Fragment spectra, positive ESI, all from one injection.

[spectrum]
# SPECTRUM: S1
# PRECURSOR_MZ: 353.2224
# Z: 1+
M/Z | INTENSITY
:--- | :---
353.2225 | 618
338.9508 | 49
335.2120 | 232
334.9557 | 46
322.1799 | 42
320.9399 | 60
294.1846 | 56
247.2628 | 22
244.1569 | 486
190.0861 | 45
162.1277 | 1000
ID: Composition C22H29N2O2+; not identified further. Class: Oxazinanes. Estimated probability 1.00. Observed at 102 s. CE 23.
Peak assignments: 162.1277 = C11H16N+ | 190.0861 = C11H12NO2+ | 244.1569 = C15H20N2O+• | 294.1846 = C20H24NO+ loss of C2H5NO | 322.1799 = C21H24NO2+ loss of CH5N | 335.2120 = C22H27N2O+ loss of H2O | 353.2225 = C22H29N2O2+ (precursor)

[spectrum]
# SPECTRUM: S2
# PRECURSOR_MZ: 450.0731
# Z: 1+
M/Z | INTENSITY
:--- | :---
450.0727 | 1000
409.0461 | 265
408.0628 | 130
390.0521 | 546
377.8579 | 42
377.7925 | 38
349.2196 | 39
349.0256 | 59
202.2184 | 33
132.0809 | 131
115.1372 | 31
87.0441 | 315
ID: Composition C19H18Cl2N5O4+; not identified further. Class: Benzene and substituted derivatives. Estimated probability 0.92. Observed at 148 s. CE 23.
Peak assignments: 87.0441 = C4H7O2+ | 132.0809 = C9H10N+ | 349.0256 = C15H11Cl2N4O2+ | 390.0521 = C17H14Cl2N5O2+ loss of C2H4O2 | 408.0628 = C17H16Cl2N5O3+ loss of C2H2O | 409.0461 = C17H15Cl2N4O4+ loss of C2H3N | 450.0727 = C19H18Cl2N5O4+ (precursor)

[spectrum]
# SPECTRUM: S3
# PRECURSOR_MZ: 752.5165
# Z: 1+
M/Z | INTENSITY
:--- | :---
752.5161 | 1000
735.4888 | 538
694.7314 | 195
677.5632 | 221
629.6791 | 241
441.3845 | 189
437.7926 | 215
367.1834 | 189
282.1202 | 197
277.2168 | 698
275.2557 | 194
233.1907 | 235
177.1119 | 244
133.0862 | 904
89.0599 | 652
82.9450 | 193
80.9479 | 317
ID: Composition C38H74NO13+; not identified further. Estimated probability 0.97. Observed at 203 s. CE 23.
Peak assignments: 89.0599 = C4H9O2+ | 133.0862 = C6H13O3+ | 177.1119 = C8H17O4+ | 233.1907 = C16H25O+ | 277.2168 = C18H29O2+ | 735.4888 = C38H71O13+ loss of NH3 | 752.5161 = C38H74NO13+ (precursor)

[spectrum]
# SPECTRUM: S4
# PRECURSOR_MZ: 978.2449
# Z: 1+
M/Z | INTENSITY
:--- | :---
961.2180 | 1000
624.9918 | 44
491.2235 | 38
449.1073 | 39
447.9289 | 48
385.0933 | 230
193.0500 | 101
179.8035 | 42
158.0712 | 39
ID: Composition C50H44NO20+; not identified further. Estimated probability 0.94. Observed at 231 s. CE 23.
Peak assignments: 193.0500 = C10H9O4+ | 385.0933 = C23H15NO5+• | 961.2180 = C50H41O20+ loss of NH3

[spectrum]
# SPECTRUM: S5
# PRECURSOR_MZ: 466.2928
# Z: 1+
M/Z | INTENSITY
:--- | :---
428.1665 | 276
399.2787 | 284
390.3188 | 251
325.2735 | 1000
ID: Composition C22H45NO7P+; not identified further. Class: Glycerophospholipids. Estimated probability 0.96. Observed at 244 s. CE 23.
Peak assignments: 325.2735 = C20H37O3+

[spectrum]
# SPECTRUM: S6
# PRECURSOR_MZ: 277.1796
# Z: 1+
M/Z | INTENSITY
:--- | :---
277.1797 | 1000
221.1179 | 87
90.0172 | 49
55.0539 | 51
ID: Composition C17H25O3+; not identified further. Estimated probability 0.98. Observed at 262 s. CE 23.
Peak assignments: 55.0539 = C4H7+ | 221.1179 = C13H17O3+ loss of C4H8 | 277.1797 = C17H25O3+ (precursor)

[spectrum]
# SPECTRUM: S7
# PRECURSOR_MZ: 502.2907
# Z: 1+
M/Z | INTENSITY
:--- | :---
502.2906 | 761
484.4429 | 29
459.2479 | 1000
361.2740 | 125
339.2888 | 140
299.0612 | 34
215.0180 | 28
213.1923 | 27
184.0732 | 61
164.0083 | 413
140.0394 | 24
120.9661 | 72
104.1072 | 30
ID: Composition C23H46NNaO7P+; not identified further. Class: Glycerophospholipids. Estimated probability 1.00. Observed at 277 s. CE 23.
Peak assignments: 164.0083 = C2H8NNaO4P+ | 339.2888 = C21H39O3+ | 459.2479 = C21H41NaO7P+ loss of C2H5N | 502.2906 = C23H46NNaO7P+ (precursor)

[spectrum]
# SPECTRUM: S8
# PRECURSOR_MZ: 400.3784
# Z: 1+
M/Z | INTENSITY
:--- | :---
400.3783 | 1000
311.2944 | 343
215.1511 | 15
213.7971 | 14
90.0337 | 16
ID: Composition C24H50NO3+; not identified further. Estimated probability 0.91. Observed at 286 s. CE 23.
Possible structures for C24H50NO3 [M]+ (probability): 2-hydroxyethyl-dimethyl-(2-octadecanoyloxyethyl)azanium, CCCCCCCCCCCCCCCCCC(=O)OCC[N+](C)(C)CCO (0.15) | something else (0.85)
Peak assignments: 311.2944 = C20H39O2+ loss of C4H11NO | 400.3783 = C24H50NO3+ (precursor)

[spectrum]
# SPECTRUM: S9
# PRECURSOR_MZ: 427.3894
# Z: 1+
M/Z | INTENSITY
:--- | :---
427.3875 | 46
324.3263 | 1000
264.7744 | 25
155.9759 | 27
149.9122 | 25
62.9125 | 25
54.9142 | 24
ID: Composition C25H51N2O3+; not identified further. Estimated probability 0.98. Observed at 302 s. CE 23.
Possible structures for C25H50N2O3 [M+H]+ (probability): carboxymethyl-dimethyl-[3-(octadecanoylamino)propyl]azanium, CCCCCCCCCCCCCCCCCC(=O)NCCC[N+](C)(C)CC(=O)[O-] (0.34) | CC(C)CCCCCCCCCCCCCCC(=O)NCCC[N+](C)(C)CC(=O)[O-] (0.06) | something else (0.60)
Peak assignments: 324.3263 = C21H42NO+ | 427.3875 = C25H51N2O3+ (precursor)

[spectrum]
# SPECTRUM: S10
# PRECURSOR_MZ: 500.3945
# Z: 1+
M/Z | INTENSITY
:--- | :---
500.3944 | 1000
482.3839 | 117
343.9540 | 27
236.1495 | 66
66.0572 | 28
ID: Composition C28H54NO6+; not identified further. Estimated probability 0.97. Observed at 304 s. CE 23.
Peak assignments: 236.1495 = C10H22NO5+ | 482.3839 = C28H52NO5+ loss of H2O | 500.3944 = C28H54NO6+ (precursor)

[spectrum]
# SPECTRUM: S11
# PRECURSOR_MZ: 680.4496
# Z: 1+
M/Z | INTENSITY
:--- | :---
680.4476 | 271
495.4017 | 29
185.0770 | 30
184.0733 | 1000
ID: Composition C34H67NO10P+; not identified further. Estimated probability 0.98. Observed at 310 s. CE 23.
Peak assignments: 184.0733 = C5H15NO4P+ | 680.4476 = C34H67NO10P+ (precursor)

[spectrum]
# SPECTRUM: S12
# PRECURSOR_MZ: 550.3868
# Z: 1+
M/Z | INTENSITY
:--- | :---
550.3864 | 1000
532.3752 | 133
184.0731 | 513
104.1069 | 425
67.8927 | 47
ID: Lipid LPC 20:1 (C28H56NO7P, [M+H]+); chains and positions are not fixed. Estimated probability 0.93. Observed at 316 s. CE 23.
Peak assignments: 104.1069 = C5H14NO+ | 184.0731 = C5H15NO4P+ | 532.3752 = C28H55NO6P+ loss of H2O | 550.3864 = C28H57NO7P+ (precursor)

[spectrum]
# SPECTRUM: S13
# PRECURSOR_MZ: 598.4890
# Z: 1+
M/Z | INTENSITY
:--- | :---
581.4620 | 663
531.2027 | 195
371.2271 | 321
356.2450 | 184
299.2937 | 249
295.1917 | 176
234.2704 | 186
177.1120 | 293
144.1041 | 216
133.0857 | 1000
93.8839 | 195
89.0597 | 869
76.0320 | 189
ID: Likely formula C31H64O9 ([M+NH4]+, ion C31H68NO9+). Class: Organooxygen compounds. Estimated probability 0.97. Observed at 316 s. CE 23.
Possible structures for C31H64O9 [M+NH4]+ (probability): CCCCCCCCCCCCCCCOCCOCCOCCOCCOCCOCCOCCOCCO (0.44) | something else (0.56)
Peak assignments: 299.2937 = C19H39O2+ | 371.2271 = C16H35O9+ | 581.4620 = C31H65O9+ loss of NH3

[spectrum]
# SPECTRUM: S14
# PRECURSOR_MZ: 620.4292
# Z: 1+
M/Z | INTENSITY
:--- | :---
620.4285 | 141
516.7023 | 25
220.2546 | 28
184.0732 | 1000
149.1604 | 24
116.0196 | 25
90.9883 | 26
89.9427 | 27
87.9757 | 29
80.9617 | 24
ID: Lipid: PC 24:1 (C32H62NO8P, [M+H]+). Observed at 330 s. CE 23.
Peak assignments: 184.0732 = C5H15NO4P+ | 620.4285 = C32H63NO8P+ (precursor)

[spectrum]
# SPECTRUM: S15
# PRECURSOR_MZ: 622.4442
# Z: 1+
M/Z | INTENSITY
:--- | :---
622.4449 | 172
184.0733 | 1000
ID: [M+H]+ of PC 24:0, C32H64NO8P (rule-based lipid annotation). Observed at 346 s. CE 23.
Peak assignments: 184.0733 = C5H15NO4P+ | 622.4449 = C32H65NO8P+ (precursor)

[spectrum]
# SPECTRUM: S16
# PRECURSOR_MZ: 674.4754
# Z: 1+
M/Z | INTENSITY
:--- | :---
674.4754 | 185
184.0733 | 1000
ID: Lipid: PC 28:2 (C36H68NO8P, [M+H]+). Observed at 358 s. CE 23.
Peak assignments: 184.0733 = C5H15NO4P+ | 674.4754 = C36H69NO8P+ (precursor)

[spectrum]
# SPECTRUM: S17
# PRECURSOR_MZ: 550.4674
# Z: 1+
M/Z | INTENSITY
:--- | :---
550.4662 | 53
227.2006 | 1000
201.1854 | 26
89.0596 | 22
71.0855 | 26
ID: Best formula C30H60O7 as [M+NH4]+; not identified further. Observed at 359 s. CE 23.
Peak assignments: 227.2006 = C14H27O2+ | 550.4662 = C30H64NO7+ (precursor)

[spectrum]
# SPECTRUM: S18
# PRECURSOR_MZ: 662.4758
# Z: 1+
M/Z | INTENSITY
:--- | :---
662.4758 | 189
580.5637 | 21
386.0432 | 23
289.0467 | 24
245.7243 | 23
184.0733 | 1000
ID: [M+H]+ of PC 27:1, C35H68NO8P (rule-based lipid annotation). Observed at 362 s. CE 23.
Peak assignments: 184.0733 = C5H15NO4P+ | 662.4758 = C35H69NO8P+ (precursor)

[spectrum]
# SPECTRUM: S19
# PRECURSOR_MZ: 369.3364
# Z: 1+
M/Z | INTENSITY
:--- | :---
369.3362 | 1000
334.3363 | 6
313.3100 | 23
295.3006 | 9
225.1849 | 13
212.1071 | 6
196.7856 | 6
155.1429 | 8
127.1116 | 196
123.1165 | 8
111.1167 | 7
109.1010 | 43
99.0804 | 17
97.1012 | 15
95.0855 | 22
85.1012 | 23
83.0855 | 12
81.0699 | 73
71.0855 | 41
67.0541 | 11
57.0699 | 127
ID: Composition C23H45O3+; not identified further. Estimated probability 0.99. Observed at 363 s. CE 23.
Peak assignments: 57.0699 = C4H9+ | 67.0541 = C5H7+ | 71.0855 = C5H11+ | 81.0699 = C6H9+ | 83.0855 = C6H11+ | 85.1012 = C6H13+ | 95.0855 = C7H11+ | 97.1012 = C7H13+ | 99.0804 = C6H11O+ | 109.1010 = C8H13+ | 127.1116 = C8H15O+ | 155.1429 = C10H19O+ | 225.1849 = C14H25O2+ | 313.3100 = C20H41O2+ loss of C3H4O | 369.3362 = C23H45O3+ (precursor)

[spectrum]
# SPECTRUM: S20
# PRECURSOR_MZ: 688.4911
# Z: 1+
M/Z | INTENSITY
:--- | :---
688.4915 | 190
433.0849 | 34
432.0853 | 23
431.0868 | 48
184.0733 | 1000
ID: Composition C37H71NO8P+; not identified further. Estimated probability 0.98. Observed at 367 s. CE 23.
Peak assignments: 184.0733 = C5H15NO4P+ | 688.4915 = C37H71NO8P+ (precursor)

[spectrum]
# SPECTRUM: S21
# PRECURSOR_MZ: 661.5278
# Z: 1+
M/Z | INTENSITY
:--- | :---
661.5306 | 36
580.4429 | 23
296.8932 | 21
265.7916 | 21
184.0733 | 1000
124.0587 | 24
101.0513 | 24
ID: [M+H]+ of SM 31:1;O2, C36H73N2O6P (rule-based lipid annotation). Observed at 372 s. CE 23.
Peak assignments: 184.0733 = C5H15NO4P+ | 661.5306 = C36H74N2O6P+ (precursor)

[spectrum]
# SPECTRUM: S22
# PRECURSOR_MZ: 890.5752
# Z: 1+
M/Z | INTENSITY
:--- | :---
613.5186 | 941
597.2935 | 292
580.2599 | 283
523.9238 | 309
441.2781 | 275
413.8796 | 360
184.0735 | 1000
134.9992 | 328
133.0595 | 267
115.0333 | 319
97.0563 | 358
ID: Composition C46H85NO13P+; not identified further. Class: Glycerophospholipids. This ion alone may not settle the call. Estimated probability 0.91. Observed at 390 s. CE 23.
Peak assignments: 184.0735 = C5H15NO4P+ | 441.2781 = C31H37O2+ | 613.5186 = C40H69O4+

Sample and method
Organism: Homo sapiens
MS platform: Thermo Orbitrap Exploris 240
Preparation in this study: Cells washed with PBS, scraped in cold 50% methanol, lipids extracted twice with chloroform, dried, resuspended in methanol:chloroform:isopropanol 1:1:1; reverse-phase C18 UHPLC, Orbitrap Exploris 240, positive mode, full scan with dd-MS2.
This injection: strain: HFF-hTERT fibroblasts; treatment: mock infection; time: 48 hours post infection; material: cultured fibroblast cells; chromatography: Reversed phase; Phenomenex Kinetex C18 (100 x 2.1mm,2.6um)
Project: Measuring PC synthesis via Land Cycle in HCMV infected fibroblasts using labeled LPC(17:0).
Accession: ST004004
